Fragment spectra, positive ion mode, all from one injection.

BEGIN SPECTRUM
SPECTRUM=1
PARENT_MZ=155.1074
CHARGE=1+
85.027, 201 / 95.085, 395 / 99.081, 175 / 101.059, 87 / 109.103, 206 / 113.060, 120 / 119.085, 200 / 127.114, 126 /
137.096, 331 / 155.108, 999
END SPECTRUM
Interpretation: Ion C9H15O2+, likely [M+H]+ of C9H14O2; structure open. Estimated probability 0.94. Observed at 3.6 min.
Chance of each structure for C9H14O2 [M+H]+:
  Octahydrocoumarin, trans-(-)-, O=C1CCC2CCCCC2O1 0.33
  5-pent-1-enyloxolan-2-one, CCCC=CC1CCC(=O)O1 0.18
  5-(3-methylbut-1-enyl)oxolan-2-one, CC(C)C=CC1CCC(=O)O1 0.05
  5-(2,2-dimethylcyclopropyl)oxolan-2-one, CC1(C)CC1C1CCC(=O)O1 0.03
  something else 0.41
Annotated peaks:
  m/z 85.027 C4H5O2+
  m/z 95.085 C7H11+
  m/z 99.081 C6H11O+
  m/z 101.059 C5H9O2+
  m/z 109.103 C8H13+
  m/z 113.060 C6H9O2+
  m/z 119.085 C9H11+
  m/z 137.096 C9H13O+
  m/z 155.108 precursor

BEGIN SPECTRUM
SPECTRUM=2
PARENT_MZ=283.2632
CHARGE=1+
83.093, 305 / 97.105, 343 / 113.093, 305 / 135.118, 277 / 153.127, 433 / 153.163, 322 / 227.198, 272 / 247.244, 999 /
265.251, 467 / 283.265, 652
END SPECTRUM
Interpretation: The ion is C18H35O2+. Estimated probability 0.99. Observed at 8.0 min.
Annotated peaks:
  m/z 135.118 C10H15+
  m/z 153.127 C10H17O+
  m/z 153.163 C11H21+
  m/z 227.198 C14H27O2+
  m/z 247.244 C18H31+
  m/z 265.251 C18H33O+
  m/z 283.265 precursor

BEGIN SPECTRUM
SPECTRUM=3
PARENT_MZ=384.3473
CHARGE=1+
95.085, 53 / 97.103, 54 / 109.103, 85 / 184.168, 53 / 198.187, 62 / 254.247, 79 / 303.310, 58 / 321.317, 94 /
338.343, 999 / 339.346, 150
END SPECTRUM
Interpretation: The ion is C23H46NO3+. Estimated probability 0.98. Observed at 8.0 min.
Annotated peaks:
  m/z 95.085 C7H11+
  m/z 97.103 C7H13+
  m/z 184.168 C11H22NO+
  m/z 198.187 C12H24NO+
  m/z 254.247 C16H32NO+
  m/z 321.317 C22H41O+
  m/z 338.343 C22H44NO+

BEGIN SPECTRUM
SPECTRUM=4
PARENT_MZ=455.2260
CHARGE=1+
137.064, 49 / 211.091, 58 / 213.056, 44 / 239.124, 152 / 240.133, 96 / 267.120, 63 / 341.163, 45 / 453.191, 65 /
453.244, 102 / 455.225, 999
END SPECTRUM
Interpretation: Ion formula probably C21H36NaO9+. Observed at 4.4 min.
Annotated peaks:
  m/z 211.091 C9H16NaO4+
  m/z 213.056 C13H9O3+
  m/z 239.124 C11H20NaO4+
  m/z 341.163 C17H25O7+
  m/z 455.225 precursor

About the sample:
Species: Homo sapiens
MS platform: maXis
Study design: Molecular traces left on hands and phones were sampled from volunteers, repeated 4 months after a first collection. The study asks how stable personal skin and lifestyle chemistry is on hands and phones over time.
Extract: ethanol-water (1:1)
Method: maXis Impact, ESI positive
Time: 4 months after first collection (Time2)
Material: hand skin swab
Dataset: Trace detection 10 volunteers 4 months later Time2
